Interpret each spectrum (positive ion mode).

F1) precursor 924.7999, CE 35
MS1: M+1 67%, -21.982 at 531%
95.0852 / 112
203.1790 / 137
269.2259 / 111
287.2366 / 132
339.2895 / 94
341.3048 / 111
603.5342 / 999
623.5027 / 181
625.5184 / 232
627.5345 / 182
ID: C59H106NO6+; most likely C59H102O6 as [M+NH4]+. No structure assigned. It comes off at 12.4 min.
Assigned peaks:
  95.0852 = C7H11+
  203.1790 = C15H23+
  269.2259 = C20H29+
  287.2366 = C20H31O+
  339.2895 = C21H39O3+
  341.3048 = C21H41O3+
  603.5342 = C39H71O4+
  623.5027 = C41H67O4+
  625.5184 = C41H69O4+
  627.5345 = C41H71O4+

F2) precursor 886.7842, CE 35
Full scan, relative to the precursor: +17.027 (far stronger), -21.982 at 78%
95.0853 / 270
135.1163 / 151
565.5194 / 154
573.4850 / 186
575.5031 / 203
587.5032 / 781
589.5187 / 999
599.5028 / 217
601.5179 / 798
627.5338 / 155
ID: Level 3: TG 53:4 | C56H100O6 | [M+NH4]+. It comes off at 12.4 min.
Assigned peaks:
  95.0853 = C7H11+
  135.1163 = C10H15+
  565.5194 = C36H69O4+
  573.4850 = C37H65O4+
  575.5031 = C37H67O4+
  587.5032 = C38H67O4+
  589.5187 = C38H69O4+
  599.5028 = C39H67O4+
  601.5179 = C39H69O4+
  627.5338 = C41H71O4+

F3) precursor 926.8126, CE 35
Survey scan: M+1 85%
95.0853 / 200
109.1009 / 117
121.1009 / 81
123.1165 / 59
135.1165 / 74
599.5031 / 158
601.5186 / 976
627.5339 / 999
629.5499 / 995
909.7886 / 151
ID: Level 3: TG 56:5 | C59H104O6 | [M+NH4]+. It comes off at 12.4 min.
Assigned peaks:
  95.0853 = C7H11+
  109.1009 = C8H13+
  121.1009 = C9H13+
  123.1165 = C9H15+
  135.1165 = C10H15+
  599.5031 = C39H67O4+
  601.5186 = C39H69O4+
  627.5339 = C41H71O4+
  629.5499 = C41H73O4+
  909.7886 = C59H105O6+ (loss of NH3)

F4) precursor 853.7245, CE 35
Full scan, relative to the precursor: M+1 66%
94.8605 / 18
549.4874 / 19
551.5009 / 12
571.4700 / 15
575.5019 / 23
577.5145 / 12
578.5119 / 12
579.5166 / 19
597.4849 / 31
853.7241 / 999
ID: C53H98NaO6+; most likely C53H98O6 as [M+Na]+. No structure assigned. It comes off at 12.5 min.
Assigned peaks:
  549.4874 = C35H65O4+
  575.5019 = C37H67O4+
  577.5145 = C35H70NaO4+
  597.4849 = C37H66NaO4+
  853.7241 = C53H98NaO6+ precursor

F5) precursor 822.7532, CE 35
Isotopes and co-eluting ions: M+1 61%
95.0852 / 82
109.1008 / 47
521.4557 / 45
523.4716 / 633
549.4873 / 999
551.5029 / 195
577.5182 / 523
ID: Lipid: TG 48:1 (C51H96O6, [M+NH4]+). Sum composition; the individual chains are not resolved. It comes off at 12.5 min.
Assigned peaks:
  95.0852 = C7H11+
  109.1008 = C8H13+
  521.4557 = C33H61O4+
  523.4716 = C33H63O4+
  549.4873 = C35H65O4+
  551.5029 = C35H67O4+
  577.5182 = C37H69O4+

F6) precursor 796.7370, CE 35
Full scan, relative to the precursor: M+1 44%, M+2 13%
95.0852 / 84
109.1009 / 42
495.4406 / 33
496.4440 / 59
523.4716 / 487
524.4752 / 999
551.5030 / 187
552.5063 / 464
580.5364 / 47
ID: triacylglycerol; TG 46:0; C49H94O6; [M+NH4]+. Sum composition; the individual chains are not resolved. It comes off at 12.5 min.
Assigned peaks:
  95.0852 = C7H11+
  109.1009 = C8H13+
  523.4716 = C33H63O4+
  551.5030 = C35H67O4+

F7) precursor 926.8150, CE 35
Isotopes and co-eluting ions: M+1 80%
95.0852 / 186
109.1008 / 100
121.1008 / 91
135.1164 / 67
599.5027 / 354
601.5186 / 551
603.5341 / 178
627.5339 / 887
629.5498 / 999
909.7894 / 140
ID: Lipid: TG 56:5 (C59H104O6, [M+NH4]+). It comes off at 12.5 min.
Assigned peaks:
  95.0852 = C7H11+
  109.1008 = C8H13+
  121.1008 = C9H13+
  135.1164 = C10H15+
  599.5027 = C39H67O4+
  601.5186 = C39H69O4+
  603.5341 = C39H71O4+
  627.5339 = C41H71O4+
  629.5498 = C41H73O4+
  909.7894 = C59H105O6+ (loss of NH3)

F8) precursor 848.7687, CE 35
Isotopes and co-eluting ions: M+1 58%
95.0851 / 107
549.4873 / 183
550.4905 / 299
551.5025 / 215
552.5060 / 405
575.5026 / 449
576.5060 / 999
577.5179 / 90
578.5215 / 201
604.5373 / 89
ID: triacylglycerol; TG 50:2; C53H98O6; [M+NH4]+. It comes off at 12.5 min.
Assigned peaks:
  95.0851 = C7H11+
  549.4873 = C35H65O4+
  551.5025 = C35H67O4+
  575.5026 = C37H67O4+
  577.5179 = C37H69O4+

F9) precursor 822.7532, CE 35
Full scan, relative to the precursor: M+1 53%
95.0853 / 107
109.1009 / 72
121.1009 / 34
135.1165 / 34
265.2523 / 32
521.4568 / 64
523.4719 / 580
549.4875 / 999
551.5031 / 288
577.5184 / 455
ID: triacylglycerol; TG 48:1; C51H96O6; [M+NH4]+. Sum composition; the individual chains are not resolved. It comes off at 12.5 min.
Assigned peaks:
  95.0853 = C7H11+
  109.1009 = C8H13+
  521.4568 = C33H61O4+
  523.4719 = C33H63O4+
  549.4875 = C35H65O4+
  551.5031 = C35H67O4+
  577.5184 = C37H69O4+

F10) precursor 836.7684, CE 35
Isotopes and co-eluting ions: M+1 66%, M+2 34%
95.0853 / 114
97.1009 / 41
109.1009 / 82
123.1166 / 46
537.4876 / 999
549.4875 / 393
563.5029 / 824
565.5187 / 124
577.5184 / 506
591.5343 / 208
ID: Lipid: TG 49:1 (C52H98O6, [M+NH4]+). Sum composition; the individual chains are not resolved. It comes off at 12.5 min.
Assigned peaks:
  95.0853 = C7H11+
  97.1009 = C7H13+
  109.1009 = C8H13+
  123.1166 = C9H15+
  537.4876 = C34H65O4+
  549.4875 = C35H65O4+
  563.5029 = C36H67O4+
  565.5187 = C36H69O4+
  577.5184 = C37H69O4+
  591.5343 = C38H71O4+

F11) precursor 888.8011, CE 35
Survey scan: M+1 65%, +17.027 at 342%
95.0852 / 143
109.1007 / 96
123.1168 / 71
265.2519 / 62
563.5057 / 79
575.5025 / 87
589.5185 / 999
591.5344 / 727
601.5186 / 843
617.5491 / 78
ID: Level 3: TG 53:3 | C56H102O6 | [M+NH4]+. It comes off at 12.5 min.
Assigned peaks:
  95.0852 = C7H11+
  109.1007 = C8H13+
  123.1168 = C9H15+
  265.2519 = C18H33O+
  575.5025 = C37H67O4+
  589.5185 = C38H69O4+
  591.5344 = C38H71O4+
  601.5186 = C39H69O4+
  617.5491 = C40H73O4+

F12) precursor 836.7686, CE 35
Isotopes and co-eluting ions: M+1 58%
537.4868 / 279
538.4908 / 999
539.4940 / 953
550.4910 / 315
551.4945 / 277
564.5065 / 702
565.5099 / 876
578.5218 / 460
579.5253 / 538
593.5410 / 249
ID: Level 3: TG 49:1 | C52H98O6 | [M+NH4]+. It comes off at 12.5 min.
Assigned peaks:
  537.4868 = C34H65O4+

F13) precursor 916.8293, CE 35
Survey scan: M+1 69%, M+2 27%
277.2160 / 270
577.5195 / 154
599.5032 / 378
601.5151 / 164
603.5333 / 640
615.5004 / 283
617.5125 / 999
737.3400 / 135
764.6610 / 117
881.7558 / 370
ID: Ion formula probably C58H110NO6+. It comes off at 12.6 min.
Assigned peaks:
  277.2160 = C18H29O2+
  577.5195 = C37H69O4+
  603.5333 = C39H71O4+
  617.5125 = C39H69O5+

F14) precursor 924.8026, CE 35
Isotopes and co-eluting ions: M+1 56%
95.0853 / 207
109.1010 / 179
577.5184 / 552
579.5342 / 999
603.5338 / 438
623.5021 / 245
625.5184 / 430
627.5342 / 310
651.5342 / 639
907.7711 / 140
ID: Level 3: TG 56:6 | C59H102O6 | [M+NH4]+. Sum composition; the individual chains are not resolved. It comes off at 12.6 min.
Assigned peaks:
  95.0853 = C7H11+
  109.1010 = C8H13+
  577.5184 = C37H69O4+
  579.5342 = C37H71O4+
  603.5338 = C39H71O4+
  623.5021 = C41H67O4+
  625.5184 = C41H69O4+
  627.5342 = C41H71O4+
  651.5342 = C43H71O4+
  907.7711 = C59H103O6+ (loss of NH3)

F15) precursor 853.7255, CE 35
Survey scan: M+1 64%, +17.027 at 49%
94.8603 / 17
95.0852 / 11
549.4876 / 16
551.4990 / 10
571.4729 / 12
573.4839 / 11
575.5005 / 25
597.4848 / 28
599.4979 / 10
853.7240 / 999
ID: C53H98NaO6+; most likely C53H98O6 as [M+Na]+. No structure assigned. Class: Glycerolipids. It comes off at 12.6 min.
Assigned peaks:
  95.0852 = C7H11+
  549.4876 = C35H65O4+
  551.4990 = C33H68NaO4+
  573.4839 = C35H66NaO4+
  597.4848 = C37H66NaO4+
  599.4979 = C37H68NaO4+
  853.7240 = C53H98NaO6+ precursor

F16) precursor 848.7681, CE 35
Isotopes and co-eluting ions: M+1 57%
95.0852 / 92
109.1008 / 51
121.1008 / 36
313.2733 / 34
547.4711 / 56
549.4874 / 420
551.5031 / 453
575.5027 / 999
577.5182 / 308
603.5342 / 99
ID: Lipid: TG 50:2 (C53H98O6, [M+NH4]+). It comes off at 12.6 min.
Assigned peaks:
  95.0852 = C7H11+
  109.1008 = C8H13+
  547.4711 = C35H63O4+
  549.4874 = C35H65O4+
  551.5031 = C35H67O4+
  575.5027 = C37H67O4+
  577.5182 = C37H69O4+
  603.5342 = C39H71O4+

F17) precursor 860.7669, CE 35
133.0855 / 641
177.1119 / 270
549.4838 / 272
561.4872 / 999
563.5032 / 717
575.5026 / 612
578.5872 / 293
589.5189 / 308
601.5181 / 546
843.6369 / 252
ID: The ion is C54H102NO6+. It comes off at 12.6 min.
Assigned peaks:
  561.4872 = C36H65O4+
  563.5032 = C36H67O4+
  575.5026 = C37H67O4+
  578.5872 = C38H76NO2+
  589.5189 = C38H69O4+
  601.5181 = C39H69O4+

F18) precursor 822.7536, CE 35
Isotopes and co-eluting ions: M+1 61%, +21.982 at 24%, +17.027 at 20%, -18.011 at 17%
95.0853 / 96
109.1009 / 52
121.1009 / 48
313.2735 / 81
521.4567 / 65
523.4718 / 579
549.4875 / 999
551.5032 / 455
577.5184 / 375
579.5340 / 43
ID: triacylglycerol; TG 48:1; C51H96O6; [M+NH4]+. Only the total of carbons and double bonds is known. It comes off at 12.6 min.
Assigned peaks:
  95.0853 = C7H11+
  109.1009 = C8H13+
  121.1009 = C9H13+
  313.2735 = C19H37O3+
  521.4567 = C33H61O4+
  523.4718 = C33H63O4+
  549.4875 = C35H65O4+
  551.5032 = C35H67O4+
  577.5184 = C37H69O4+
  579.5340 = C37H71O4+

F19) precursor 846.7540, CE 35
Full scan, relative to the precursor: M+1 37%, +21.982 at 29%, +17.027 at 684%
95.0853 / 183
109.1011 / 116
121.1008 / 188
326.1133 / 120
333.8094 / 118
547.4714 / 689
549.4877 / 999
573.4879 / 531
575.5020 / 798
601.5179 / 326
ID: triacylglycerol; TG 50:3; C53H96O6; [M+NH4]+. Sum composition; the individual chains are not resolved. It comes off at 12.6 min.
Assigned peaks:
  95.0853 = C7H11+
  109.1011 = C8H13+
  121.1008 = C9H13+
  547.4714 = C35H63O4+
  549.4877 = C35H65O4+
  573.4879 = C37H65O4+
  575.5020 = C37H67O4+
  601.5179 = C39H69O4+

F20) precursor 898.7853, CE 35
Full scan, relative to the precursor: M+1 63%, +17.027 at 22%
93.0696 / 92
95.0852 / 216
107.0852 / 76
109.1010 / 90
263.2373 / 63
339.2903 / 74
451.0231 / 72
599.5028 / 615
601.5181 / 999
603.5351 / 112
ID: Lipid: TG 54:5 (C57H100O6, [M+NH4]+). Sum composition; the individual chains are not resolved. It comes off at 12.6 min.
Assigned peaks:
  93.0696 = C7H9+
  95.0852 = C7H11+
  107.0852 = C8H11+
  109.1010 = C8H13+
  263.2373 = C18H31O+
  599.5028 = C39H67O4+
  601.5181 = C39H69O4+
  603.5351 = C39H71O4+

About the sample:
Sample origin: Homo sapiens
Mass spectrometer: Obitrap ID-X Tribrid
This injection: decomposition stage: Fresh; clinical group: deceased body donor; time: 2-10 days (fresh, pre-placement); method: reversed-phase C18, positive ESI, lipidomics; material: tibial bone
Project: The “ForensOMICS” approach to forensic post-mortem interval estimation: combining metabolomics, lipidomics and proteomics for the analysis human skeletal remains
